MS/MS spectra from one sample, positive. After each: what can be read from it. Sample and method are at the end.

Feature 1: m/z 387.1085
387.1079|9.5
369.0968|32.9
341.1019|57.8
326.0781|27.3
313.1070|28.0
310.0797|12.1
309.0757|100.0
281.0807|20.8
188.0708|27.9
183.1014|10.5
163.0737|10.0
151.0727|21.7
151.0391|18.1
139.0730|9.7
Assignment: C20H19O8+; most likely C20H18O8 as [M+H]+. No structure assigned. Estimated probability 0.94. RT = 3.4 min.
Peak formulas, by exact mass: 387.1079 C20H19O8+ precursor; 369.0968 C20H17O7+; 341.1019 C19H17O6+; 326.0781 C18H14O6+•; 313.1070 C18H17O5+; 309.0757 C18H13O5+; 281.0807 C17H13O4+; 151.0391 C8H7O3+

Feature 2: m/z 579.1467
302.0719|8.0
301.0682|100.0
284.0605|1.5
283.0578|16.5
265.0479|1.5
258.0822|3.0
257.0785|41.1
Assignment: Composition C28H28NaO12+; not identified further. Estimated probability 0.97. RT = 3.5 min.
Peak formulas, by exact mass: 301.0682 C14H14NaO6+; 283.0578 C14H12NaO5+; 257.0785 C13H14NaO4+

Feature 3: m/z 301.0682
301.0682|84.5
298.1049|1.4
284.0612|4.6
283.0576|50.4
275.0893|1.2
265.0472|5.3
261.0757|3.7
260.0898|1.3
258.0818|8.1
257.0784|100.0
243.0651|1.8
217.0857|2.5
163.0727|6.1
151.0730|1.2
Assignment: C14H14NaO6+; most likely C14H14O6 as [M+Na]+. No structure assigned. Estimated probability 0.97. RT = 3.5 min.
Possible structures for C14H14O6 [M+Na]+ (probability): Alternarienonic acid, COc1cc(O)c(C(=O)O)c(C2=C(C)CC(O)C2=O)c1 12%; COc1cc(O)c2c(c1)C(C(=O)O)=C(C)CC(O)C2=O 3%; none of these 85%
Peak formulas, by exact mass: 301.0682 C14H14NaO6+ precursor; 283.0576 C14H12NaO5+; 257.0784 C13H14NaO4+

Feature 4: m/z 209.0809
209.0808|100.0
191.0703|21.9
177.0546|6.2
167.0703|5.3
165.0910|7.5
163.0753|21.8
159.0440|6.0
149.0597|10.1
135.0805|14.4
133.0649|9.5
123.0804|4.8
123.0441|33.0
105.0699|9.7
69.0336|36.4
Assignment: Composition C11H13O4+; not identified further. Estimated probability 1.00. RT = 3.4 min.
Peak formulas, by exact mass: 209.0808 C11H13O4+ precursor; 191.0703 C11H11O3+; 177.0546 C10H9O3+; 167.0703 C9H11O3+; 165.0910 C10H13O2+; 163.0753 C10H11O2+; 159.0440 C10H7O2+; 149.0597 C9H9O2+; 135.0805 C9H11O+; 133.0649 C9H9O+; 123.0804 C8H11O+; 123.0441 C7H7O2+; 105.0699 C8H9+; 69.0336 C4H5O+

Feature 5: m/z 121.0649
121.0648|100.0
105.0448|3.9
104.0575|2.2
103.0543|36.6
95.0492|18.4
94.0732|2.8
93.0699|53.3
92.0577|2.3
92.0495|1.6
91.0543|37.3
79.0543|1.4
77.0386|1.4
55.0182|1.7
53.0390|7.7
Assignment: Composition C8H9O+; not identified further. Estimated probability 1.00. RT = 3.4 min.
Peak formulas, by exact mass: 121.0648 C8H9O+ precursor; 103.0543 C8H7+; 95.0492 C6H7O+; 93.0699 C7H9+; 91.0543 C7H7+; 53.0390 C4H5+

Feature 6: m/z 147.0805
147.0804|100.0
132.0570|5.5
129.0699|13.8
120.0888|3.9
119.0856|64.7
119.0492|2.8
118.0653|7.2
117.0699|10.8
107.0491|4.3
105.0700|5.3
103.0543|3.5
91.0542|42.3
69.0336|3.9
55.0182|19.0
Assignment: Composition C10H11O+; not identified further. Estimated probability 1.00. RT = 3.3 min.
Peak formulas, by exact mass: 147.0804 C10H11O+ precursor; 129.0699 C10H9+; 119.0856 C9H11+; 119.0492 C8H7O+; 117.0699 C9H9+; 107.0491 C7H7O+; 105.0700 C8H9+; 103.0543 C8H7+; 91.0542 C7H7+; 69.0336 C4H5O+; 55.0182 C3H3O+

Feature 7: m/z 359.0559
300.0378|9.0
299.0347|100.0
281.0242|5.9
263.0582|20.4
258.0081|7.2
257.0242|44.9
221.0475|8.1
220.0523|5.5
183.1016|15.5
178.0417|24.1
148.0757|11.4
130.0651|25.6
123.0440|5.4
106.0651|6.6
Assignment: C15H17Cl2N2O4+; most likely C15H16Cl2N2O4 as [M+H]+. No structure assigned. Estimated probability 0.93. RT = 3.3 min.
Peak formulas, by exact mass: 299.0347 C13H13Cl2N2O2+; 281.0242 C13H11Cl2N2O+; 263.0582 C13H12ClN2O2+; 258.0081 C11H10Cl2NO2+; 257.0242 C11H11Cl2N2O+; 221.0475 C11H10ClN2O+; 220.0523 C12H11ClNO+; 183.1016 C10H15O3+; 178.0417 C10H9ClN+; 148.0757 C9H10NO+; 130.0651 C9H8N+; 123.0440 C7H7O2+; 106.0651 C7H8N+

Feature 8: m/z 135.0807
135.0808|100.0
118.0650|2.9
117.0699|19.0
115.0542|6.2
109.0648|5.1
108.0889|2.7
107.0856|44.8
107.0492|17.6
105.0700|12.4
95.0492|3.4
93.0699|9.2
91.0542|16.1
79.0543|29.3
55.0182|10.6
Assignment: Composition C9H11O+; not identified further. Estimated probability 1.00. RT = 3.4 min.
Peak formulas, by exact mass: 135.0808 C9H11O+ precursor; 117.0699 C9H9+; 109.0648 C7H9O+; 107.0856 C8H11+; 107.0492 C7H7O+; 105.0700 C8H9+; 95.0492 C6H7O+; 93.0699 C7H9+; 91.0542 C7H7+; 79.0543 C6H7+; 55.0182 C3H3O+

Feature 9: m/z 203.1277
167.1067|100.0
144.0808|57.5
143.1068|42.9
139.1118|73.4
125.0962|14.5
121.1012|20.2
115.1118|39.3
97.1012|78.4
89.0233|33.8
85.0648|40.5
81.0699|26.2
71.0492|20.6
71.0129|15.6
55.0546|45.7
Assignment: C10H19O4+; most likely C10H18O4 as [M+H]+. No structure assigned. Estimated probability 0.89. RT = 3.5 min.
Peak formulas, by exact mass: 167.1067 C10H15O2+; 143.1068 C8H15O2+; 139.1118 C9H15O+; 125.0962 C8H13O+; 121.1012 C9H13+; 115.1118 C7H15O+; 97.1012 C7H13+; 89.0233 C3H5O3+; 85.0648 C5H9O+; 81.0699 C6H9+; 71.0492 C4H7O+; 71.0129 C3H3O2+; 55.0546 C4H7+

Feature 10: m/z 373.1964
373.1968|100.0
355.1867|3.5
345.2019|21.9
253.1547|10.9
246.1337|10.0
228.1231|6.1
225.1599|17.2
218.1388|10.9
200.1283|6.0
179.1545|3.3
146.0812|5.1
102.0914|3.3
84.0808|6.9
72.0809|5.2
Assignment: C17H29N2O7+; most likely C17H28N2O7 as [M+H]+. No structure assigned. Estimated probability 0.83. RT = 3.4 min.
Peak formulas, by exact mass: 373.1968 C17H29N2O7+ precursor; 355.1867 C17H27N2O6+; 345.2019 C16H29N2O6+; 253.1547 C13H21N2O3+; 246.1337 C11H20NO5+; 228.1231 C11H18NO4+; 225.1599 C12H21N2O2+; 218.1388 C10H20NO4+; 200.1283 C10H18NO3+; 179.1545 C11H19N2+; 146.0812 C6H12NO3+; 102.0914 C5H12NO+; 84.0808 C5H10N+; 72.0809 C4H10N+

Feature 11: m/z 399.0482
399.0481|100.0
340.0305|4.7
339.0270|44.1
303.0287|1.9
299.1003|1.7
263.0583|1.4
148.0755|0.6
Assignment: No confident match or formula. RT = 3.2 min

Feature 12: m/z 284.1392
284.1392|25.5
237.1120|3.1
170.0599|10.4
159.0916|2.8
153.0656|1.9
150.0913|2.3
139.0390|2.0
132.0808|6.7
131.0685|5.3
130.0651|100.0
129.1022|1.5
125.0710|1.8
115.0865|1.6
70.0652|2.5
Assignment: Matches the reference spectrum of cyclo(L-Trp-L-Pro). Formula C16H17N3O2, ion [M+H]+, structure O=C1NC(Cc2c[nH]c3ccccc23)C(=O)N2CCCC12. Stereochemistry is not determined. RT = 3.2 min.
Peak formulas, by exact mass: 284.1392 C16H18N3O2+ precursor; 170.0599 C11H8NO+; 159.0916 C10H11N2+ tryptophan immonium; 153.0656 C7H9N2O2+; 132.0808 C9H10N+; 130.0651 C9H8N+ indolylmethyl (quinolinium); 125.0710 C6H9N2O+; 115.0865 C5H11N2O+

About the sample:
Organism: Alternaria
Mass spectrometer: Q Exactive
Sample: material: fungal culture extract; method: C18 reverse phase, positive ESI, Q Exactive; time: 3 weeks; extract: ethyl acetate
Data set: Chemical and Genetic Fungal Diversity
Keywords: LCMS, ALTERNARIA
MassIVE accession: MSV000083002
